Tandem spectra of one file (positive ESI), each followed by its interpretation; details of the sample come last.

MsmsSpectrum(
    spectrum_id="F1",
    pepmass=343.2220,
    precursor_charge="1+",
    ions=[(69.069, 31, "C5H9+"), (81.070, 34, "C6H9+"), (93.070, 27, "C7H9+"), (95.086, 19, "C7H11+"), (105.070, 21, "C8H9+"), (107.085, 27, "C8H11+"), (109.101, 27, "C8H13+"), (143.086, 35, "C11H11+"), (145.064, 17, "C10H9O+ (C12H22O2 lost)"), (145.100, 42, "C11H13+ (C11H18O3 lost)"), (157.101, 22, "C12H13+ (C10H18O3 lost)"), (159.117, 36, "C12H15+ (C10H16O3 lost)"), (171.080, 35, "C12H11O+ (C10H20O2 lost)"), (171.116, 33, "C13H15+ (C9H16O3 lost)"), (173.133, 19, "C13H17+ (C9H14O3 lost)"), (185.097, 25, "C13H13O+ (C9H18O2 lost)"), (185.133, 30, "C14H17+ (C8H14O3 lost)"), (189.127, 19, "C13H17O+ (C9H14O2 lost)"), (199.111, 21, "C14H15O+ (C8H16O2 lost)"), (199.148, 61, "C15H19+ (C7H12O3 lost)"), (209.131, 20), (213.126, 26, "C15H17O+ (C7H14O2 lost)"), (227.143, 55, "C16H19O+ (C6H12O2 lost)"), (228.149, 24), (229.154, 17), (255.211, 20, "C19H27+ (C3H4O3 lost)"), (265.196, 18, "C20H25+ (C2H6O3 lost)"), (283.205, 100, "C20H27O+ (C2H4O2 lost)")]
)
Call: Ion formula C22H31O3+; adduct and structure open. (p = 1.00). RT 9.0 min.

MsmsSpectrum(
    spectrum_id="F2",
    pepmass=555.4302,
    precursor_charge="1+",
    ions=[(60.079, 1), (70.064, 1), (83.085, 1), (109.100, 1), (116.070, 4, "C5H10NO2+"), (117.074, 1), (184.073, 1), (187.108, 1), (257.209, 1), (265.252, 2, "C18H33O+"), (282.280, 1), (334.312, 1), (336.325, 1), (380.316, 39, "C23H42NO3+ (C8H17NO3 lost)"), (381.318, 6), (439.389, 8, "C26H51N2O3+ (C5H8O3 lost)"), (440.393, 3), (514.871, 2), (516.864, 2), (555.438, 100, "C31H59N2O6+ (precursor)")]
)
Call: Ion formula C31H59N2O6+; adduct and structure open. (p = 0.93). RT 8.6 min.

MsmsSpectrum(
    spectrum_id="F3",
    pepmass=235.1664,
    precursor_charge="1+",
    ions=[(57.070, 100, "C4H9+ (C11H14O2 lost)"), (67.053, 8, "C5H7+ (C10H16O2 lost)"), (69.070, 25, "C5H9+ (C10H14O2 lost)"), (71.085, 8, "C5H11+ (C10H12O2 lost)"), (79.055, 7, "C6H7+ (C9H16O2 lost)"), (81.070, 18, "C6H9+ (C9H14O2 lost)"), (91.054, 16, "C7H7+ (C8H16O2 lost)"), (93.071, 7), (95.084, 8), (97.101, 7, "C7H13+ (C8H10O2 lost)"), (98.059, 9), (107.086, 17, "C8H11+ (C7H12O2 lost)"), (109.101, 7, "C8H13+ (C7H10O2 lost)"), (110.063, 8), (119.086, 12, "C9H11+ (C6H12O2 lost)"), (121.102, 21, "C9H13+ (C6H10O2 lost)"), (128.060, 7), (133.099, 10), (135.118, 10, "C10H15+ (C5H8O2 lost)"), (146.097, 12), (157.066, 8), (159.115, 7), (161.098, 9), (163.075, 9, "C10H11O2+ (C5H12 lost)"), (179.107, 87, "C11H15O2+ (C4H8 lost)"), (196.169, 8), (218.162, 8), (235.168, 96, "C15H23O2+ (precursor)")]
)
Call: Ion formula C15H23O2+; adduct and structure open. (p = 0.96). RT 9.3 min.

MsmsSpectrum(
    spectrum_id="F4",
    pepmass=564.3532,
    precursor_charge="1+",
    ions=[(45.033, 34, "C2H5O+"), (87.044, 3), (89.060, 100, "C4H9O2+"), (90.065, 3), (131.069, 3), (133.086, 67, "C6H13O3+"), (134.089, 3), (175.097, 4, "C8H15O4+"), (177.112, 22, "C8H17O4+"), (178.116, 3), (221.138, 4), (265.164, 3), (278.089, 2), (547.338, 2), (561.255, 2)]
)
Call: Best structure, with high confidence: dodecaethylene glycol, OCCOCCOCCOCCOCCOCCOCCOCCOCCOCCOCCOCCO (C24H50O13, [M+NH4]+). Likely class: Organooxygen compounds. (p = 0.93). RT 5.8 min.
Possible structures for C24H50O13 [M+NH4]+ (probability): dodecaethylene glycol, OCCOCCOCCOCCOCCOCCOCCOCCOCCOCCOCCOCCO (93%) | other (7%)

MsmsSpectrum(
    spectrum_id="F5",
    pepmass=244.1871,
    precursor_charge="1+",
    ions=[(55.054, 49, "C4H7+ (C9H19NO3 lost)"), (57.069, 23, "C4H9+ (C9H17NO3 lost)"), (67.054, 30, "C5H7+ (C8H19NO3 lost)"), (69.069, 48, "C5H9+ (C8H17NO3 lost)"), (71.085, 20, "C5H11+ (C8H15NO3 lost)"), (79.054, 19, "C6H7+ (C7H19NO3 lost)"), (81.070, 87, "C6H9+ (C7H17NO3 lost)"), (83.085, 99, "C6H11+ (C7H15NO3 lost)"), (93.070, 26, "C7H9+ (C6H17NO3 lost)"), (95.086, 47, "C7H11+ (C6H15NO3 lost)"), (97.065, 21, "C6H9O+ (C7H17NO2 lost)"), (97.101, 42, "C7H13+ (C6H13NO3 lost)"), (100.075, 19, "C5H10NO+ (C8H16O2 lost)"), (107.085, 30, "C8H11+ (C5H15NO3 lost)"), (109.101, 11, "C8H13+ (C5H13NO3 lost)"), (111.080, 13, "C7H11O+ (C6H15NO2 lost)"), (114.091, 18, "C6H12NO+ (C7H14O2 lost)"), (121.101, 30, "C9H13+ (C4H13NO3 lost)"), (124.112, 17, "C8H14N+ (C5H12O3 lost)"), (125.096, 12, "C8H13O+ (C5H13NO2 lost)"), (138.128, 15, "C9H16N+ (C4H10O3 lost)"), (163.148, 74, "C12H19+ (CH7NO3 lost)"), (173.133, 16, "C13H17+ (H9NO3 lost)"), (180.175, 100, "C12H22N+ (CH2O2 + H2O lost)"), (181.159, 21, "C12H21O+ (CH5NO2 lost)"), (181.178, 12), (198.186, 19, "C12H24NO+ (CH2O2 lost)"), (226.180, 32, "C13H24NO2+ (H2O lost)")]
)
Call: Level 3: related to the [M+H]+ ion of Brassylic acid, O=C(O)CCCCCCCCCCCC(=O)O, with +HN -O (-0.9840 Da). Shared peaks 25, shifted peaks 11. Ion C13H26NO3+, neutral C13H25NO3. Reads as O replaced by NH (such as acid to amide). Treat the relationship as a lead only. RT 7.3 min.

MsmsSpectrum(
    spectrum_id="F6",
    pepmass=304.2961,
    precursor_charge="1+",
    ions=[(55.054, 3), (57.070, 2), (58.065, 25, "C3H8N+"), (59.069, 2), (73.065, 11), (91.055, 100, "C7H7+"), (92.058, 9), (212.238, 65, "C14H30N+ (C7H8 lost)"), (213.242, 15), (261.182, 7), (304.300, 54, "C21H38N+ (precursor)")]
)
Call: [M]+ of C21H38N: Benzododecinium, CCCCCCCCCCCC[N+](C)(C)Cc1ccccc1, or an isomer much like it. (p = 0.93). RT 8.3 min.
Possible structures for C21H38N [M]+ (probability): Benzododecinium, CCCCCCCCCCCC[N+](C)(C)Cc1ccccc1 (93%) | other (7%)

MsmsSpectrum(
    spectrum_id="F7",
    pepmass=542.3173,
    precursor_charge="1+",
    ions=[(86.097, 5, "C5H12N+"), (104.107, 30, "C5H14NO+"), (184.073, 100, "C5H15NO4P+"), (185.076, 6), (258.110, 3), (524.314, 4), (542.325, 11, "C28H49NO7P+ (precursor)")]
)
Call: [M+H]+ of LPC 20:5, C28H48NO7P (rule-based lipid annotation). RT 8.7 min.

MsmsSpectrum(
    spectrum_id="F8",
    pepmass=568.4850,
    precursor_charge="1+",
    ions=[(57.070, 8, "C4H9+"), (69.070, 8, "C5H9+"), (71.086, 6, "C5H11+"), (76.039, 100, "C2H6NO2+"), (81.070, 18, "C6H9+"), (83.086, 13, "C6H11+"), (93.069, 6, "C7H9+"), (95.085, 12, "C7H11+"), (97.101, 10, "C7H13+"), (107.085, 8, "C8H11+"), (109.101, 13, "C8H13+"), (121.100, 11, "C9H13+"), (123.117, 8, "C9H15+"), (135.116, 8, "C10H15+"), (137.133, 7, "C10H17+"), (149.132, 8, "C11H17+"), (163.148, 7, "C12H19+"), (219.210, 5, "C16H27+"), (233.226, 27, "C17H29+"), (237.220, 10, "C16H29O+"), (251.237, 25, "C17H31O+"), (280.263, 5, "C18H34NO+"), (312.254, 17, "C18H34NO3+"), (313.273, 6, "C19H37O3+"), (326.268, 81, "C19H36NO3+"), (327.271, 21), (330.264, 7, "C18H36NO4+"), (344.279, 19, "C19H38NO4+")]
)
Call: C34H66NO5+; most likely C34H65NO5 as [M+H]+. No structure assigned. (p = 0.96). RT 12.0 min.
Possible structures for C34H65NO5 [M+H]+ (probability): CC(C)CCCCCCCCCCCC(=O)OC(CCCCCCCCCCCC(C)C)CC(=O)NCC(=O)O (48%) | other (52%)

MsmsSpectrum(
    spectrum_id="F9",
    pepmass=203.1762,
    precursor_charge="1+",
    ions=[(55.054, 13, "C4H7+ (C11H16 lost)"), (67.055, 27, "C5H7+ (C10H16 lost)"), (69.070, 36, "C5H9+ (C10H14 lost)"), (79.054, 26, "C6H7+ (C9H16 lost)"), (81.069, 64, "C6H9+ (C9H14 lost)"), (82.074, 5), (83.087, 10), (91.054, 39, "C7H7+ (C8H16 lost)"), (93.070, 35, "C7H9+ (C8H14 lost)"), (95.086, 43, "C7H11+ (C8H12 lost)"), (105.070, 77, "C8H9+ (C7H14 lost)"), (107.085, 28, "C8H11+ (C7H12 lost)"), (109.101, 26, "C8H13+ (C7H10 lost)"), (110.103, 5), (117.069, 6, "C9H9+ (C6H14 lost)"), (119.085, 73, "C9H11+ (C6H12 lost)"), (121.101, 27, "C9H13+ (C6H10 lost)"), (123.116, 5, "C9H15+ (C6H8 lost)"), (133.101, 48, "C10H13+ (C5H10 lost)"), (145.101, 15, "C11H13+ (C4H10 lost)"), (147.117, 100, "C11H15+ (C4H8 lost)"), (148.120, 10), (159.117, 10, "C12H15+ (C3H8 lost)"), (160.122, 15), (161.132, 41, "C12H17+ (C3H6 lost)"), (188.107, 6), (189.115, 13), (203.179, 34, "C15H23+ (precursor)")]
)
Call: Ion formula C15H23+; adduct and structure open. (p = 1.00). RT 9.1 min.

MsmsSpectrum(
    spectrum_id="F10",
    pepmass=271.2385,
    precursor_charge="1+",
    ions=[(57.070, 26, "C4H9+"), (67.054, 24, "C5H7+"), (69.070, 66, "C5H9+"), (79.054, 25, "C6H7+ (C14H24 lost)"), (81.071, 51), (83.086, 30, "C6H11+ (C14H20 lost)"), (91.055, 23, "C7H7+ (C13H24 lost)"), (95.086, 100, "C7H11+ (C13H20 lost)"), (105.071, 37), (107.086, 52, "C8H11+ (C12H20 lost)"), (109.101, 78, "C8H13+ (C12H18 lost)"), (119.085, 38, "C9H11+ (C11H20 lost)"), (121.101, 40, "C9H13+ (C11H18 lost)"), (123.118, 31), (131.085, 34, "C10H11+ (C10H20 lost)"), (133.101, 85, "C10H13+ (C10H18 lost)"), (134.106, 22), (145.101, 69, "C11H13+ (C9H18 lost)"), (147.117, 92, "C11H15+ (C9H16 lost)"), (149.133, 34, "C11H17+ (C9H14 lost)"), (159.116, 77, "C12H15+ (C8H16 lost)"), (161.133, 49, "C12H17+ (C8H14 lost)"), (173.133, 61, "C13H17+ (C7H14 lost)"), (175.150, 42), (187.149, 63, "C14H19+ (C6H12 lost)"), (189.165, 22, "C14H21+ (C6H10 lost)"), (201.164, 26, "C15H21+ (C5H10 lost)"), (215.179, 34, "C16H23+ (C4H8 lost)")]
)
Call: Ion formula C20H31+; adduct and structure open. (p = 1.00). RT 8.7 min.

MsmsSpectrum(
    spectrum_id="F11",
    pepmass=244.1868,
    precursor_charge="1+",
    ions=[(55.054, 82, "C4H7+ (C9H19NO3 lost)"), (57.069, 29, "C4H9+ (C9H17NO3 lost)"), (59.036, 16), (67.054, 32, "C5H7+ (C8H19NO3 lost)"), (69.070, 82, "C5H9+ (C8H17NO3 lost)"), (71.085, 11, "C5H11+ (C8H15NO3 lost)"), (72.044, 30, "C3H6NO+ (C10H20O2 lost)"), (79.054, 44, "C6H7+ (C7H19NO3 lost)"), (81.070, 76, "C6H9+ (C7H17NO3 lost)"), (82.073, 7), (83.085, 100, "C6H11+ (C7H15NO3 lost)"), (85.065, 8, "C5H9O+ (C8H17NO2 lost)"), (86.060, 15, "C4H8NO+ (C9H18O2 lost)"), (91.054, 16, "C7H7+ (C6H19NO3 lost)"), (93.070, 35, "C7H9+ (C6H17NO3 lost)"), (95.085, 52, "C7H11+ (C6H15NO3 lost)"), (97.066, 13, "C6H9O+ (C7H17NO2 lost)"), (97.101, 53, "C7H13+ (C6H13NO3 lost)"), (100.076, 8, "C5H10NO+ (C8H16O2 lost)"), (107.085, 25, "C8H11+ (C5H15NO3 lost)"), (111.080, 15, "C7H11O+ (C6H15NO2 lost)"), (114.091, 15, "C6H12NO+ (C7H14O2 lost)"), (121.101, 29, "C9H13+ (C4H13NO3 lost)"), (128.107, 11, "C7H14NO+ (C6H12O2 lost)"), (131.085, 19, "C10H11+ (C3H15NO3 lost)"), (156.138, 12, "C9H18NO+ (C4H8O2 lost)"), (163.148, 20, "C12H19+ (CH7NO3 lost)"), (181.159, 10, "C12H21O+ (CH5NO2 lost)")]
)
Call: C13H26NO3+; most likely C13H25NO3 as [M+H]+. No structure assigned. (p = 0.99). RT 10.7 min.
Possible structures for C13H25NO3 [M+H]+ (probability): 13-amino-13-oxotridecanoic acid, NC(=O)CCCCCCCCCCCC(=O)O (in silico) (17%) | other (83%)

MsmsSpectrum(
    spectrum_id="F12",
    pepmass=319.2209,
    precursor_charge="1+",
    ions=[(55.054, 24, "C4H7+"), (69.070, 100, "C5H9+"), (70.073, 18), (79.052, 23), (81.070, 33, "C6H9+"), (93.070, 23, "C7H9+"), (95.085, 58, "C7H11+"), (105.071, 19, "C8H9+"), (107.086, 45, "C8H11+"), (109.101, 24, "C8H13+"), (119.085, 58, "C9H11+"), (121.100, 30, "C9H13+ (C9H19NaO3 lost)"), (133.101, 42, "C10H13+ (C8H19NaO3 lost)"), (135.117, 27, "C10H15+ (C8H17NaO3 lost)"), (143.086, 29, "C11H11+ (C7H21NaO3 lost)"), (145.101, 42, "C11H13+ (C7H19NaO3 lost)"), (147.115, 27), (151.112, 25, "C10H15O+ (C8H17NaO2 lost)"), (157.101, 41, "C12H13+ (C6H19NaO3 lost)"), (159.116, 23, "C12H15+ (C6H17NaO3 lost)"), (163.077, 26), (173.134, 20), (175.076, 24), (175.148, 22, "C13H19+ (C5H13NaO3 lost)"), (177.091, 30), (185.134, 25), (189.090, 22), (191.105, 22)]
)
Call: Level 4: C18H32NaO3+. RT 9.2 min.

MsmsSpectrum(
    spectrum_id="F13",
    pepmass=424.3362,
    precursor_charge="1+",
    ions=[(55.054, 12, "C4H7+"), (57.069, 9, "C4H9+"), (67.054, 9, "C5H7+"), (69.069, 31, "C5H9+"), (81.070, 100, "C6H9+"), (82.073, 9), (83.085, 20, "C6H11+"), (93.070, 27, "C7H9+"), (95.086, 54, "C7H11+"), (97.101, 10, "C7H13+"), (105.069, 10, "C8H9+"), (107.086, 28, "C8H11+"), (109.101, 44, "C8H13+"), (117.054, 34, "C5H9O3+"), (121.101, 61, "C9H13+"), (123.117, 31, "C9H15+"), (135.064, 9, "C5H11O4+"), (135.117, 34, "C10H15+"), (137.132, 15, "C10H17+"), (147.117, 17, "C11H15+"), (149.132, 52, "C11H17+"), (161.133, 15, "C12H17+"), (163.148, 23, "C12H19+"), (175.148, 9, "C13H19+"), (177.164, 11, "C13H21+"), (189.163, 11, "C14H21+"), (203.179, 16, "C15H23+"), (217.195, 12, "C16H25+")]
)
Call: C25H46NO4+; most likely C25H42O4 as [M+NH4]+. No structure assigned. Likely class: Prenol lipids. (p = 0.96). RT 10.6 min.

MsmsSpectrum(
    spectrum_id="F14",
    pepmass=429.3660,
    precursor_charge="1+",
    ions=[(57.069, 9, "C4H9+"), (69.069, 4), (71.085, 10, "C5H11+"), (81.069, 5), (83.085, 3), (85.101, 8, "C6H13+"), (95.085, 4), (109.100, 4), (137.095, 3), (139.076, 3), (149.095, 5, "C10H13O+"), (163.111, 15, "C11H15O+"), (164.083, 8), (165.091, 100, "C10H13O2+"), (166.094, 12), (175.112, 4, "C12H15O+"), (177.091, 11, "C11H13O2+"), (179.105, 3), (191.106, 11, "C12H15O2+"), (201.128, 4, "C14H17O+"), (205.123, 14, "C13H17O2+"), (215.142, 3), (219.138, 10, "C14H19O2+"), (233.153, 9, "C15H21O2+ (C14H28 lost)"), (247.168, 4, "C16H23O2+ (C13H26 lost)"), (275.199, 3), (303.231, 4), (429.372, 12, "C29H49O2+ (precursor)")]
)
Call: Ion formula C29H49O2+; adduct and structure open. (p = 0.98). RT 12.1 min.
Possible structures for C29H48O2 [M+H]+ (probability): Cc1c(C)c2c(c(C)c1O)CCC(C)(C=CCC(C)CCCC(C)CCCC(C)C)O2 (26%) | other (74%)

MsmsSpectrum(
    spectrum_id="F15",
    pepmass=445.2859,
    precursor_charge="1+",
    ions=[(385.271, 100, "C23H38NaO3+ (C2H4O2 lost)"), (386.275, 25), (387.278, 3), (445.292, 41, "C25H42NaO5+ (precursor)")]
)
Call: C25H42NaO5+; most likely C25H42O5 as [M+Na]+. No structure assigned. (p = 0.99). RT 9.5 min.

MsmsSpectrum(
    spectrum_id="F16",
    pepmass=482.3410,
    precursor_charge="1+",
    ions=[(69.070, 60, "C5H9+"), (81.070, 62, "C6H9+"), (83.085, 30, "C6H11+"), (89.060, 58), (93.070, 56, "C7H9+"), (95.085, 65, "C7H11+"), (105.070, 34, "C8H9+"), (107.085, 48, "C8H11+"), (109.101, 100, "C8H13+"), (119.085, 32, "C9H11+"), (121.101, 38, "C9H13+"), (123.117, 37, "C9H15+"), (133.086, 61), (133.101, 27, "C10H13+"), (135.117, 69, "C10H15+"), (147.117, 52, "C11H15+"), (149.133, 49, "C11H17+"), (159.065, 54, "C7H11O4+"), (159.117, 51, "C12H15+"), (161.132, 91, "C12H17+"), (163.148, 42, "C12H19+"), (173.132, 36, "C13H17+"), (175.148, 68, "C13H19+"), (189.163, 55, "C14H21+"), (201.164, 63, "C15H21+"), (203.180, 31, "C15H23+"), (215.179, 62, "C16H23+"), (271.243, 70, "C20H31+")]
)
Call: C27H48NO6+; most likely C27H44O6 as [M+NH4]+. No structure assigned. Likely class: Prenol lipids. (p = 0.94). RT 10.0 min.

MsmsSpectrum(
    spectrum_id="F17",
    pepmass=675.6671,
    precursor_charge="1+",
    ions=[(57.069, 3), (69.069, 5, "C5H9+"), (71.085, 3), (81.070, 6, "C6H9+"), (83.085, 12, "C6H11+"), (85.101, 4), (95.085, 7, "C7H11+"), (97.101, 11, "C7H13+"), (100.076, 4), (109.101, 4, "C8H13+"), (111.117, 6, "C8H15+"), (114.091, 4, "C6H12NO+"), (121.101, 3), (123.117, 3), (125.132, 3), (128.107, 3), (135.117, 3), (149.132, 3), (226.217, 3), (240.232, 3), (254.248, 3), (303.305, 14, "C22H39+"), (304.308, 3), (321.315, 28, "C22H41O+"), (322.319, 6), (338.342, 100, "C22H44NO+"), (339.345, 23), (340.349, 3)]
)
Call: Ion formula C44H87N2O2+; adduct and structure open. (p = 0.99). RT 11.2 min.

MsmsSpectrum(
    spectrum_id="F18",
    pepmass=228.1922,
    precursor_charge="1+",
    ions=[(55.054, 34, "C4H7+ (C9H19NO2 lost)"), (55.934, 7), (57.070, 6, "C4H9+ (C9H17NO2 lost)"), (58.065, 7, "C3H8N+ (C10H18O2 lost)"), (67.054, 27, "C5H7+ (C8H19NO2 lost)"), (69.070, 16, "C5H9+ (C8H17NO2 lost)"), (79.054, 6, "C6H7+ (C7H19NO2 lost)"), (81.070, 47, "C6H9+ (C7H17NO2 lost)"), (83.086, 25, "C6H11+ (C7H15NO2 lost)"), (85.064, 5, "C5H9O+ (C8H17NO lost)"), (93.070, 8, "C7H9+ (C6H17NO2 lost)"), (95.085, 100, "C7H11+ (C6H15NO2 lost)"), (96.091, 5), (97.101, 9, "C7H13+ (C6H13NO2 lost)"), (107.085, 8, "C8H11+ (C5H15NO2 lost)"), (109.102, 38, "C8H13+ (C5H13NO2 lost)"), (110.104, 5), (118.968, 5), (123.116, 7, "C9H15+ (C4H11NO2 lost)"), (128.951, 7), (131.974, 5), (133.101, 9, "C10H13+ (C3H13NO2 lost)"), (145.930, 6), (146.961, 11), (150.978, 9), (163.941, 12), (175.148, 8, "C13H19+ (2 H2O + NH3 lost)"), (181.950, 17)]
)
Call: Ion formula C13H26NO2+; adduct and structure open. (p = 0.98). RT 7.7 min.

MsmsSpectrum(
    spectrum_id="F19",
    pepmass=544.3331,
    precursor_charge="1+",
    ions=[(86.096, 5, "C5H12N+"), (104.107, 30, "C5H14NO+"), (184.074, 100, "C5H15NO4P+"), (185.077, 4), (258.111, 3), (526.332, 4, "C28H49NO6P+ (H2O lost)")]
)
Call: LPC 20:4, C28H50NO7P, [M+H]+; lysophosphatidylcholine by its class-specific fragments. RT 9.0 min.

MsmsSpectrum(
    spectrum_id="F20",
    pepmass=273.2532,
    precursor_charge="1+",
    ions=[(55.054, 15, "C4H7+"), (57.069, 15, "C4H9+"), (67.054, 15, "C5H7+"), (69.070, 53, "C5H9+"), (81.070, 100, "C6H9+ (C14H24 lost)"), (83.086, 23, "C6H11+ (C14H22 lost)"), (93.070, 34, "C7H9+ (C13H24 lost)"), (95.086, 78, "C7H11+ (C13H22 lost)"), (105.070, 14, "C8H9+ (C12H24 lost)"), (107.085, 42, "C8H11+ (C12H22 lost)"), (109.101, 39, "C8H13+ (C12H20 lost)"), (119.085, 14, "C9H11+ (C11H22 lost)"), (121.101, 45, "C9H13+ (C11H20 lost)"), (123.117, 37, "C9H15+ (C11H18 lost)"), (133.101, 27, "C10H13+ (C10H20 lost)"), (135.117, 37, "C10H15+ (C10H18 lost)"), (137.132, 13, "C10H17+ (C10H16 lost)"), (147.116, 20, "C11H15+ (C9H18 lost)"), (149.132, 44, "C11H17+ (C9H16 lost)"), (161.132, 24, "C12H17+ (C8H16 lost)"), (163.148, 29, "C12H19+ (C8H14 lost)"), (175.148, 17, "C13H19+ (C7H14 lost)"), (177.164, 18, "C13H21+ (C7H12 lost)"), (189.163, 19, "C14H21+ (C6H12 lost)"), (191.179, 17, "C14H23+ (C6H10 lost)"), (203.179, 20, "C15H23+ (C5H10 lost)"), (217.195, 26, "C16H25+ (C4H8 lost)"), (273.257, 21, "C20H33+ (precursor)")]
)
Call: Ion formula C20H33+; adduct and structure open. (p = 1.00). RT 10.2 min.

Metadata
Source: Taonia atomaria
MS platform: LCMS q-Tof
Preparation in this study: Fronds dipped 5 s in methanol; UHPLC (Kinetex phenylhexyl) with Bruker QToF Impact II, positive ESI; XCMS processing.
Material: algal surface extract
Extract: methanol, 5 s dip
Data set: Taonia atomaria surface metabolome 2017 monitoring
